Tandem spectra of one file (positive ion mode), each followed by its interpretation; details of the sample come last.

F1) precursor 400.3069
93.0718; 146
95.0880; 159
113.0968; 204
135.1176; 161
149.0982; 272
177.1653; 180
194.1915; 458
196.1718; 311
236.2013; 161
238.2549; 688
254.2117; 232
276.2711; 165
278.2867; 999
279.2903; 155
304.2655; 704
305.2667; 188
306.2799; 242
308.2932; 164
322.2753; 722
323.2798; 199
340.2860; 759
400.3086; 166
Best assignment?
Ion formula probably C22H42NO5+. Retention 217 s.
Fragment ions: 400.3086 C22H42NO5+ (precursor); 340.2860 C20H38NO3+ (C2H4O2 lost); 322.2753 C20H36NO2+ (C2H6O3 lost); 306.2799 C20H36NO+ (C2H6O4 lost); 304.2655 C20H34NO+ (C2H8O4 lost); 278.2867 C19H36N+ (C3H6O5 lost); 276.2711 C19H34N+ (C3H8O5 lost); 238.2549 C16H32N+ (C6H10O5 lost); 196.1718 C12H22NO+; 194.1915 C13H24N+; 177.1653 C13H21+; 149.0982 C10H13O+; 135.1176 C10H15+; 113.0968 C7H13O+

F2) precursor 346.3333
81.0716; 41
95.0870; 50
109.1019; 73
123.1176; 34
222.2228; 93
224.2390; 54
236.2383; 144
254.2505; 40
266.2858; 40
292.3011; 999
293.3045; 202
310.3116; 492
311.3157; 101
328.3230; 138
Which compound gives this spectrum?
C20H44NO3+; most likely C20H43NO3 as [M+H]+. No structure assigned. Retention 219 s.
Fragment ions: 328.3230 C20H42NO2+ (H2O lost); 310.3116 C20H40NO+ (2 H2O lost); 292.3011 C20H38N+ (3 H2O lost); 266.2858 C18H36N+ (C2H8O3 lost); 109.1019 C8H13+; 95.0870 C7H11+

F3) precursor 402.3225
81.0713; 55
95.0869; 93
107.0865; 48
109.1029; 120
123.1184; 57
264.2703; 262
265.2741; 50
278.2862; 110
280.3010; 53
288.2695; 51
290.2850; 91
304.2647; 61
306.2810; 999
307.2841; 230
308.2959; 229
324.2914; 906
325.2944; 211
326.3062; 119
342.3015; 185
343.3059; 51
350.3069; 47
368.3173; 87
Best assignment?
C22H44NO5+; most likely C22H43NO5 as [M+H]+. No structure assigned. Retention 220 s.
Fragment ions: 342.3015 C20H40NO3+ (C2H4O2 lost); 326.3062 C20H40NO2+ (C2H4O3 lost); 324.2914 C20H38NO2+ (C2H6O3 lost); 308.2959 C20H38NO+ (C2H6O4 lost); 306.2810 C20H36NO+ (C2H8O4 lost); 304.2647 C20H34NO+ (C2H10O4 lost); 290.2850 C20H36N+ (C2H8O5 lost); 288.2695 C20H34N+ (C2H10O5 lost); 280.3010 C19H38N+ (C3H6O5 lost); 278.2862 C19H36N+ (C3H8O5 lost); 264.2703 C18H34N+ (C4H10O5 lost); 123.1184 C9H15+; 109.1029 C8H13+; 107.0865 C8H11+; 95.0869 C7H11+; 81.0713 C6H9+

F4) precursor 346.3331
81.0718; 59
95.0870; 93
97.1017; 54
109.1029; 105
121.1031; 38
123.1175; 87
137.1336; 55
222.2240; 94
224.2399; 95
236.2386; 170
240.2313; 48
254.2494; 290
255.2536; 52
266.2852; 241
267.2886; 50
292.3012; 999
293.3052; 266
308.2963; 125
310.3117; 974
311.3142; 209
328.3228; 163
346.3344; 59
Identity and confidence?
C20H44NO3+; most likely C20H43NO3 as [M+H]+. No structure assigned. Retention 220 s.
Fragment ions: 346.3344 C20H44NO3+ (precursor); 328.3228 C20H42NO2+ (H2O lost); 310.3117 C20H40NO+ (2 H2O lost); 292.3012 C20H38N+ (3 H2O lost); 266.2852 C18H36N+ (C2H8O3 lost); 137.1336 C10H17+; 123.1175 C9H15+; 109.1029 C8H13+; 97.1017 C7H13+; 95.0870 C7H11+

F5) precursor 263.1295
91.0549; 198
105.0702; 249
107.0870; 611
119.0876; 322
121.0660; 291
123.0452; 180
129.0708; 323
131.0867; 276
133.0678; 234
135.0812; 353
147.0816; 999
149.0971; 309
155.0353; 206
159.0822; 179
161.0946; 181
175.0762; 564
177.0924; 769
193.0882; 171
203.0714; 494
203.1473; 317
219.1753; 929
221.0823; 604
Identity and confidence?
C15H19O4+; most likely C15H18O4 as [M+H]+. No structure assigned. Retention 221 s.
Chance of each structure for C15H18O4 [M+H]+: CC=CC(=O)C1C(=O)OC(C)(C=CC=CCC)C1=O 14%; Cyclogregatin, CCC=CC=CC1(C)OC2=C(C(=O)CC(C)O2)C1=O 10%; none of these 76%
Fragment ions: 221.0823 C12H13O4+ (C3H6 lost); 203.0714 C12H11O3+ (C3H8O lost); 193.0882 C11H13O3+ (C4H6O lost); 177.0924 C11H13O2+ (C4H6O2 lost); 175.0762 C11H11O2+ (C4H8O2 lost); 159.0822 C11H11O+ (C4H8O3 lost); 155.0353 C7H7O4+ (C8H12 lost); 149.0971 C10H13O+ (C5H6O3 lost); 147.0816 C10H11O+ (C5H8O3 lost); 135.0812 C9H11O+ (C6H8O3 lost); 131.0867 C10H11+ (C5H8O4 lost); 129.0708 C10H9+ (C5H10O4 lost); 121.0660 C8H9O+ (C7H10O3 lost); 107.0870 C8H11+ (C7H8O4 lost); 105.0702 C8H9+ (C7H10O4 lost); 91.0549 C7H7+ (C8H12O4 lost)

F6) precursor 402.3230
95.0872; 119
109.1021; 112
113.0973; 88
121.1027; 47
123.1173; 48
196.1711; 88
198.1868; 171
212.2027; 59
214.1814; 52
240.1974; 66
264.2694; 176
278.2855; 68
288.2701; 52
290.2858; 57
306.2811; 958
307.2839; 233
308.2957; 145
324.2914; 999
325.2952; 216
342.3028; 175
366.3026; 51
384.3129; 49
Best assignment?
C22H44NO5+; most likely C22H43NO5 as [M+H]+. No structure assigned. Retention 222 s.
Fragment ions: 384.3129 C22H42NO4+ (H2O lost); 366.3026 C22H40NO3+ (2 H2O lost); 342.3028 C20H40NO3+ (C2H4O2 lost); 324.2914 C20H38NO2+ (C2H6O3 lost); 308.2957 C20H38NO+ (C2H6O4 lost); 306.2811 C20H36NO+ (C2H8O4 lost); 290.2858 C20H36N+ (C2H8O5 lost); 288.2701 C20H34N+ (C2H10O5 lost); 278.2855 C19H36N+ (C3H8O5 lost); 264.2694 C18H34N+ (C4H10O5 lost); 240.1974 C14H26NO2+ (C8H18O3 lost); 214.1814 C12H24NO2+ (C10H20O3 lost); 212.2027 C13H26NO+ (C9H18O4 lost); 198.1868 C12H24NO+; 196.1711 C12H22NO+; 123.1173 C9H15+; 121.1027 C9H13+; 113.0973 C7H13O+; 109.1021 C8H13+; 95.0872 C7H11+

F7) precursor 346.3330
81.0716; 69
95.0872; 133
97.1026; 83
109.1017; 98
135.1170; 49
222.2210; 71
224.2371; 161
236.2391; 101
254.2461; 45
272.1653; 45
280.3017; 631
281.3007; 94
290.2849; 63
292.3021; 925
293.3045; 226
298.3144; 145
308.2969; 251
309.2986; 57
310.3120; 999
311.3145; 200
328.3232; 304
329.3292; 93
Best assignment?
C20H44NO3+; most likely C20H43NO3 as [M+H]+. No structure assigned. Retention 222 s.
Fragment ions: 328.3232 C20H42NO2+ (H2O lost); 310.3120 C20H40NO+ (2 H2O lost); 292.3021 C20H38N+ (3 H2O lost); 280.3017 C19H38N+ (CH6O3 lost); 135.1170 C10H15+; 109.1017 C8H13+; 97.1026 C7H13+; 95.0872 C7H11+

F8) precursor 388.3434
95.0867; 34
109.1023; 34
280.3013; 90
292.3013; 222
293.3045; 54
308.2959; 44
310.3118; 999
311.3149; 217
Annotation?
C22H46NO4+; most likely C22H45NO4 as [M+H]+. No structure assigned. Retention 226 s.
Fragment ions: 310.3118 C20H40NO+ (C2H6O3 lost); 308.2959 C20H38NO+ (C2H8O3 lost); 292.3013 C20H38N+ (C2H8O4 lost); 280.3013 C19H38N+ (C3H8O4 lost)

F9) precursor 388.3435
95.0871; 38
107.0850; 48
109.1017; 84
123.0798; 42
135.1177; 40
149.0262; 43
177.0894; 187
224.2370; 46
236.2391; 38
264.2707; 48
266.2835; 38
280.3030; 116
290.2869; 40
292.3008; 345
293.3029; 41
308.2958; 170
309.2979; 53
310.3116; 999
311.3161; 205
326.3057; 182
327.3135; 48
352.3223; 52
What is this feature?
C22H46NO4+; most likely C22H45NO4 as [M+H]+. No structure assigned. Retention 228 s.
Fragment ions: 352.3223 C22H42NO2+ (2 H2O lost); 310.3116 C20H40NO+ (C2H6O3 lost); 308.2958 C20H38NO+ (C2H8O3 lost); 292.3008 C20H38N+ (C2H8O4 lost); 280.3030 C19H38N+ (C3H8O4 lost); 135.1177 C10H15+; 109.1017 C8H13+

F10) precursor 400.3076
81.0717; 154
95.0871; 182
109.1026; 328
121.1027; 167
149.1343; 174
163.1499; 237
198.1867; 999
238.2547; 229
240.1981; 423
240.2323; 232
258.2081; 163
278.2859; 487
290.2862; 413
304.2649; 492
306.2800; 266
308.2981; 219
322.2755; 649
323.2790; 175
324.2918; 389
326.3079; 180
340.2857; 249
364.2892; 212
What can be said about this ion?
Composition C22H42NO5+; not identified further. Retention 229 s.
Fragment ions: 364.2892 C22H38NO3+ (2 H2O lost); 340.2857 C20H38NO3+ (C2H4O2 lost); 326.3079 C20H40NO2+ (C2H2O3 lost); 324.2918 C20H38NO2+ (C2H4O3 lost); 322.2755 C20H36NO2+ (C2H6O3 lost); 308.2981 C20H38NO+ (C2H4O4 lost); 306.2800 C20H36NO+ (C2H6O4 lost); 304.2649 C20H34NO+ (C2H8O4 lost); 290.2862 C20H36N+ (C2H6O5 lost); 278.2859 C19H36N+ (C3H6O5 lost); 258.2081 C14H28NO3+ (C8H14O2 lost); 240.1981 C14H26NO2+ (C8H16O3 lost); 238.2547 C16H32N+ (C6H10O5 lost); 198.1867 C12H24NO+; 163.1499 C12H19+; 149.1343 C11H17+; 121.1027 C9H13+; 109.1026 C8H13+; 95.0871 C7H11+

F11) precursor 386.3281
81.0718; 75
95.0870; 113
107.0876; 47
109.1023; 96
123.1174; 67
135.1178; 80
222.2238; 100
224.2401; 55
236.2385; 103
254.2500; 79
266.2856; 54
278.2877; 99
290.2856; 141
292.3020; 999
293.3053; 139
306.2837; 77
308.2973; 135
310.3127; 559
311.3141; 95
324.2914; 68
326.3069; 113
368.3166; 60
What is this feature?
Composition C22H44NO4+; not identified further. Retention 230 s.
Fragment ions: 326.3069 C20H40NO2+ (C2H4O2 lost); 324.2914 C20H38NO2+ (C2H6O2 lost); 310.3127 C20H40NO+ (C2H4O3 lost); 308.2973 C20H38NO+ (C2H6O3 lost); 292.3020 C20H38N+ (C2H6O4 lost); 290.2856 C20H36N+ (C2H8O4 lost); 278.2877 C19H36N+ (C3H8O4 lost); 266.2856 C18H36N+ (C4H8O4 lost); 254.2500 C16H32NO+ (C6H12O3 lost); 236.2385 C16H30N+ (C6H14O4 lost); 222.2238 C15H28N+ (C7H16O4 lost); 135.1178 C10H15+; 123.1174 C9H15+; 109.1023 C8H13+; 95.0870 C7H11+

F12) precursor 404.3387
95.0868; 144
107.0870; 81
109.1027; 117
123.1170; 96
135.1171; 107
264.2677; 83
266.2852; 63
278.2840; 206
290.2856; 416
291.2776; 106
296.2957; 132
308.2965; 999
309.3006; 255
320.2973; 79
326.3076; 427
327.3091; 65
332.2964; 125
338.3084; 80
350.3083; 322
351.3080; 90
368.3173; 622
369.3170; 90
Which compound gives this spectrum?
Composition C22H46NO5+; not identified further. Retention 231 s.
Fragment ions: 368.3173 C22H42NO3+ (2 H2O lost); 350.3083 C22H40NO2+ (3 H2O lost); 338.3084 C21H40NO2+ (CH6O3 lost); 332.2964 C22H38NO+ (H8O4 lost); 326.3076 C20H40NO2+ (C2H6O3 lost); 320.2973 C21H38NO+ (CH8O4 lost); 308.2965 C20H38NO+ (C2H8O4 lost); 296.2957 C19H38NO+ (C3H8O4 lost); 290.2856 C20H36N+ (C2H10O5 lost); 266.2852 C18H36N+ (C4H10O5 lost); 135.1171 C10H15+; 123.1170 C9H15+; 109.1027 C8H13+; 107.0870 C8H11+; 95.0868 C7H11+

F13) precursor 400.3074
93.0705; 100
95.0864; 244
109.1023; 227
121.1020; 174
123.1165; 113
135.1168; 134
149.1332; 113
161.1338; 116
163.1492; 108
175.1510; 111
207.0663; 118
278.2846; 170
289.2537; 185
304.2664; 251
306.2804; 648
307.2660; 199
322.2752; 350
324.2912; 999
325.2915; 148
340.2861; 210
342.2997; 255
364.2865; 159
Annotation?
C22H42NO5+; most likely C22H41NO5 as [M+H]+. No structure assigned. Retention 232 s.
Fragment ions: 364.2865 C22H38NO3+ (2 H2O lost); 340.2861 C20H38NO3+ (C2H4O2 lost); 324.2912 C20H38NO2+ (C2H4O3 lost); 322.2752 C20H36NO2+ (C2H6O3 lost); 307.2660 C20H35O2+ (C2H7NO3 lost); 306.2804 C20H36NO+ (C2H6O4 lost); 304.2664 C20H34NO+ (C2H8O4 lost); 289.2537 C20H33O+ (C2H9NO4 lost); 163.1492 C12H19+; 161.1338 C12H17+; 149.1332 C11H17+; 121.1020 C9H13+; 109.1023 C8H13+; 95.0864 C7H11+; 93.0705 C7H9+

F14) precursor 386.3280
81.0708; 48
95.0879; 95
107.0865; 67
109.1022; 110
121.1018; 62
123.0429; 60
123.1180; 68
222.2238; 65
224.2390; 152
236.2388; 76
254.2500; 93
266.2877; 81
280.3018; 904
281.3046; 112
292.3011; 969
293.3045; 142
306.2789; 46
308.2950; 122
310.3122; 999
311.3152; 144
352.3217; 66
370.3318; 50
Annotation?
Composition C22H44NO4+; not identified further. Retention 232 s.
Fragment ions: 310.3122 C20H40NO+ (C2H4O3 lost); 292.3011 C20H38N+ (C2H6O4 lost); 280.3018 C19H38N+ (C3H6O4 lost); 254.2500 C16H32NO+ (C6H12O3 lost); 236.2388 C16H30N+ (C6H14O4 lost); 224.2390 C15H30N+ (C7H14O4 lost); 222.2238 C15H28N+ (C7H16O4 lost); 123.1180 C9H15+; 121.1018 C9H13+; 109.1022 C8H13+; 107.0865 C8H11+; 81.0708 C6H9+

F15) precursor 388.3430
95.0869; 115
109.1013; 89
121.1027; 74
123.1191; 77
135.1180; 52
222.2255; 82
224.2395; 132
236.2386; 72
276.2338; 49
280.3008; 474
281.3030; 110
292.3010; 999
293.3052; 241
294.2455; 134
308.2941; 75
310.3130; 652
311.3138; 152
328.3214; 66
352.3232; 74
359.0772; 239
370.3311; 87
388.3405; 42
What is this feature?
C22H46NO4+; most likely C22H45NO4 as [M+H]+. No structure assigned. Retention 234 s.
Fragment ions: 388.3405 C22H46NO4+ (precursor); 352.3232 C22H42NO2+ (2 H2O lost); 310.3130 C20H40NO+ (C2H6O3 lost); 292.3010 C20H38N+ (C2H8O4 lost); 280.3008 C19H38N+ (C3H8O4 lost); 224.2395 C15H30N+ (C7H16O4 lost); 135.1180 C10H15+; 121.1027 C9H13+; 109.1013 C8H13+; 95.0869 C7H11+

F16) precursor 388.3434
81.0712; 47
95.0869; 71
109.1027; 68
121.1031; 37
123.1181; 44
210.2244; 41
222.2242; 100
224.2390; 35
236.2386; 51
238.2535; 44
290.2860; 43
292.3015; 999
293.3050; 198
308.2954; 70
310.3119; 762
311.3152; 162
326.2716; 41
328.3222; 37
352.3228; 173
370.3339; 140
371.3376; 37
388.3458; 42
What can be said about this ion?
C22H46NO4+; most likely C22H45NO4 as [M+H]+. No structure assigned. Retention 237 s.
Fragment ions: 388.3458 C22H46NO4+ (precursor); 370.3339 C22H44NO3+ (H2O lost); 352.3228 C22H42NO2+ (2 H2O lost); 326.2716 C19H36NO3+ (C3H10O lost); 310.3119 C20H40NO+ (C2H6O3 lost); 292.3015 C20H38N+ (C2H8O4 lost); 290.2860 C20H36N+ (C2H10O4 lost); 238.2535 C16H32N+ (C6H14O4 lost); 123.1181 C9H15+; 109.1027 C8H13+; 95.0869 C7H11+; 81.0712 C6H9+

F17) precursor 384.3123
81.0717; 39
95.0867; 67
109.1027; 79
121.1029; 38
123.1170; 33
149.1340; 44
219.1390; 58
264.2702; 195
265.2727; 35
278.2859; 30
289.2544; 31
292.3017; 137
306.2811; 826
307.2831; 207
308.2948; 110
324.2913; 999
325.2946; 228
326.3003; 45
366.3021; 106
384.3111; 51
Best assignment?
Composition C22H42NO4+; not identified further. Retention 241 s.
Fragment ions: 384.3111 C22H42NO4+ (precursor); 366.3021 C22H40NO3+ (H2O lost); 324.2913 C20H38NO2+ (C2H4O2 lost); 306.2811 C20H36NO+ (C2H6O3 lost); 292.3017 C20H38N+ (C2H4O4 lost); 264.2702 C18H34N+ (C4H8O4 lost); 149.1340 C11H17+; 109.1027 C8H13+; 95.0867 C7H11+

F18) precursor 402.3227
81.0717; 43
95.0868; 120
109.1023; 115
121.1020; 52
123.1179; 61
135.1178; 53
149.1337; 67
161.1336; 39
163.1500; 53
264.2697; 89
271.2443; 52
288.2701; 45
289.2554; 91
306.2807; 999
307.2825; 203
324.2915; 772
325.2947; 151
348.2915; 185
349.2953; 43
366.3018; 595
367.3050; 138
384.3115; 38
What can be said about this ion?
C22H44NO5+; most likely C22H43NO5 as [M+H]+. No structure assigned. Retention 242 s.
Fragment ions: 366.3018 C22H40NO3+ (2 H2O lost); 348.2915 C22H38NO2+ (3 H2O lost); 324.2915 C20H38NO2+ (C2H6O3 lost); 306.2807 C20H36NO+ (C2H8O4 lost); 289.2554 C20H33O+ (C2H11NO4 lost); 288.2701 C20H34N+ (C2H10O5 lost); 271.2443 C20H31+ (C2H13NO5 lost); 264.2697 C18H34N+ (C4H10O5 lost); 163.1500 C12H19+; 149.1337 C11H17+; 135.1178 C10H15+; 123.1179 C9H15+; 121.1020 C9H13+; 109.1023 C8H13+; 95.0868 C7H11+

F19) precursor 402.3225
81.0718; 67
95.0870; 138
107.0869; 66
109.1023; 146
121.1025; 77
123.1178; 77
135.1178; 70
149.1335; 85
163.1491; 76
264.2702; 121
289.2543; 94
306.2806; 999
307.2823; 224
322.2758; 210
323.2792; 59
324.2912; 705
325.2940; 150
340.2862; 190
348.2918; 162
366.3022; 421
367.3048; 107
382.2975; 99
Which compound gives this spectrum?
C22H44NO5+; most likely C22H43NO5 as [M+H]+. No structure assigned. Retention 244 s.
Fragment ions: 366.3022 C22H40NO3+ (2 H2O lost); 348.2918 C22H38NO2+ (3 H2O lost); 340.2862 C20H38NO3+ (C2H6O2 lost); 324.2912 C20H38NO2+ (C2H6O3 lost); 322.2758 C20H36NO2+ (C2H8O3 lost); 306.2806 C20H36NO+ (C2H8O4 lost); 289.2543 C20H33O+ (C2H11NO4 lost); 264.2702 C18H34N+ (C4H10O5 lost); 163.1491 C12H19+; 149.1335 C11H17+; 135.1178 C10H15+; 123.1178 C9H15+; 121.1025 C9H13+; 109.1023 C8H13+; 107.0869 C8H11+; 95.0870 C7H11+

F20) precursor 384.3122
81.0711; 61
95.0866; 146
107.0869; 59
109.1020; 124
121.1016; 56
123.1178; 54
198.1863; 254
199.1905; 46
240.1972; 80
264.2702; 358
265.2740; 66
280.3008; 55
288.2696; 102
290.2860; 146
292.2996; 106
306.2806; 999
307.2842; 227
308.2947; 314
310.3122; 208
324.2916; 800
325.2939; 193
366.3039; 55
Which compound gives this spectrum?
Composition C22H42NO4+; not identified further. Retention 244 s.
Fragment ions: 366.3039 C22H40NO3+ (H2O lost); 324.2916 C20H38NO2+ (C2H4O2 lost); 310.3122 C20H40NO+ (C2H2O3 lost); 306.2806 C20H36NO+ (C2H6O3 lost); 290.2860 C20H36N+ (C2H6O4 lost); 288.2696 C20H34N+ (C2H8O4 lost); 280.3008 C19H38N+ (C3H4O4 lost); 264.2702 C18H34N+ (C4H8O4 lost); 240.1972 C14H26NO2+ (C8H16O2 lost); 198.1863 C12H24NO+ (C10H18O3 lost); 123.1178 C9H15+; 121.1016 C9H13+; 109.1020 C8H13+; 107.0869 C8H11+; 95.0866 C7H11+; 81.0711 C6H9+

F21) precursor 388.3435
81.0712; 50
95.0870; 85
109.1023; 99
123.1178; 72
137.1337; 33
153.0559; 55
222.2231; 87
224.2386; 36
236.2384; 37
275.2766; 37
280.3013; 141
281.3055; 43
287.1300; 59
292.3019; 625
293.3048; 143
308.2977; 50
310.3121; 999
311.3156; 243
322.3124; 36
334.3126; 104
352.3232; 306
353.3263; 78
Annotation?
C22H46NO4+; most likely C22H45NO4 as [M+H]+. No structure assigned. Retention 246 s.
Fragment ions: 352.3232 C22H42NO2+ (2 H2O lost); 334.3126 C22H40NO+ (3 H2O lost); 310.3121 C20H40NO+ (C2H6O3 lost); 308.2977 C20H38NO+ (C2H8O3 lost); 292.3019 C20H38N+ (C2H8O4 lost); 280.3013 C19H38N+ (C3H8O4 lost); 123.1178 C9H15+; 109.1023 C8H13+; 95.0870 C7H11+; 81.0712 C6H9+

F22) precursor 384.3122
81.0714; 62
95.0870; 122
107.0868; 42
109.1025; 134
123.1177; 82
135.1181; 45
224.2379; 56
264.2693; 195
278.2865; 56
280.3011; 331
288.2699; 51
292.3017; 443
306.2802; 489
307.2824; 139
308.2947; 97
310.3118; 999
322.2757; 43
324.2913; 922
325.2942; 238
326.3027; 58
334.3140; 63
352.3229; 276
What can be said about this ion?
Composition C22H42NO4+; not identified further. Retention 247 s.
Fragment ions: 324.2913 C20H38NO2+ (C2H4O2 lost); 322.2757 C20H36NO2+ (C2H6O2 lost); 310.3118 C20H40NO+ (C2H2O3 lost); 306.2802 C20H36NO+ (C2H6O3 lost); 292.3017 C20H38N+ (C2H4O4 lost); 288.2699 C20H34N+ (C2H8O4 lost); 280.3011 C19H38N+ (C3H4O4 lost); 278.2865 C19H36N+ (C3H6O4 lost); 264.2693 C18H34N+ (C4H8O4 lost); 224.2379 C15H30N+ (C7H12O4 lost); 135.1181 C10H15+; 123.1177 C9H15+; 109.1025 C8H13+; 107.0868 C8H11+; 95.0870 C7H11+; 81.0714 C6H9+

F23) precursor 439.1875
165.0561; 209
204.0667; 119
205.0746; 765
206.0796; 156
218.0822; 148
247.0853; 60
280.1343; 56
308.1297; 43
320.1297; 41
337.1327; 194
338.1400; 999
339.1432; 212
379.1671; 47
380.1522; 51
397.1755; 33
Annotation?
Level 2: Brasiliamide A | C24H26N2O6 | [M+H]+ | COc1cc(CC(=CNC(C)=O)N(CC(=O)Cc2ccccc2)C(C)=O)cc2c1OCO2. Retention 249 s.
Fragment ions: 380.1522 C22H22NO5+ (C2H5NO lost); 379.1671 C22H23N2O4+ (C2H4O2 lost); 338.1400 C20H20NO4+ (C4H7NO2 lost); 337.1327 C20H19NO4+•; 320.1297 C20H18NO3+ (C4H9NO3 lost); 308.1297 C19H18NO3+ (C5H9NO3 lost); 280.1343 C18H18NO2+ (C6H9NO4 lost); 218.0822 C12H12NO3+; 205.0746 C11H11NO3+•; 204.0667 C11H10NO3+; 165.0561 C9H9O3+ (*Cc1cc(OC)c2c(c1)OCO2)

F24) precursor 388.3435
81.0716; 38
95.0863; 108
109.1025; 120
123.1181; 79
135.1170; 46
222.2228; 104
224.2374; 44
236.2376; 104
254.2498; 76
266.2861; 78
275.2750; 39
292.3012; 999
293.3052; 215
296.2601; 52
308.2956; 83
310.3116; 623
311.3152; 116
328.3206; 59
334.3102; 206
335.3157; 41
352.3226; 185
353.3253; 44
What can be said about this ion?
C22H46NO4+; most likely C22H45NO4 as [M+H]+. No structure assigned. Retention 254 s.
Fragment ions: 352.3226 C22H42NO2+ (2 H2O lost); 310.3116 C20H40NO+ (C2H6O3 lost); 308.2956 C20H38NO+ (C2H8O3 lost); 292.3012 C20H38N+ (C2H8O4 lost); 266.2861 C18H36N+ (C4H10O4 lost); 254.2498 C16H32NO+ (C6H14O3 lost); 135.1170 C10H15+; 123.1181 C9H15+; 109.1025 C8H13+; 95.0863 C7H11+

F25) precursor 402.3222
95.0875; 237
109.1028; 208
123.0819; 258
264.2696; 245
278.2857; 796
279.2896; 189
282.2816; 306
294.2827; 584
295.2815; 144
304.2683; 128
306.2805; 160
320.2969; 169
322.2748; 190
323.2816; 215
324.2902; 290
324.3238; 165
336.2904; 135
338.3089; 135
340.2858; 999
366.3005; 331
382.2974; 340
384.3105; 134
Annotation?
Ion formula probably C22H44NO5+. Retention 256 s.
Fragment ions: 340.2858 C20H38NO3+ (C2H6O2 lost); 338.3089 C21H40NO2+ (CH2O2 + H2O lost); 322.2748 C20H36NO2+ (C2H8O3 lost); 320.2969 C21H38NO+ (CH6O4 lost); 306.2805 C20H36NO+ (C2H8O4 lost); 294.2827 C19H36NO+ (C3H8O4 lost); 282.2816 C18H36NO+ (C4H8O4 lost); 278.2857 C19H36N+ (C3H8O5 lost); 264.2696 C18H34N+ (C4H10O5 lost); 123.0819 C8H11O+; 109.1028 C8H13+

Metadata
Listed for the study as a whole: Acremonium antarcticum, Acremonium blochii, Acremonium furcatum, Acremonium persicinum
Acquired on: impact HD
Preparation in this study: Fungi grown on Cheerios-based medium, extracted, analysed by LC-MS/MS on a Bruker impact HD QTOF.
Method: LC-MS/MS, Bruker impact HD
Medium: Cheerios-based medium
Dataset: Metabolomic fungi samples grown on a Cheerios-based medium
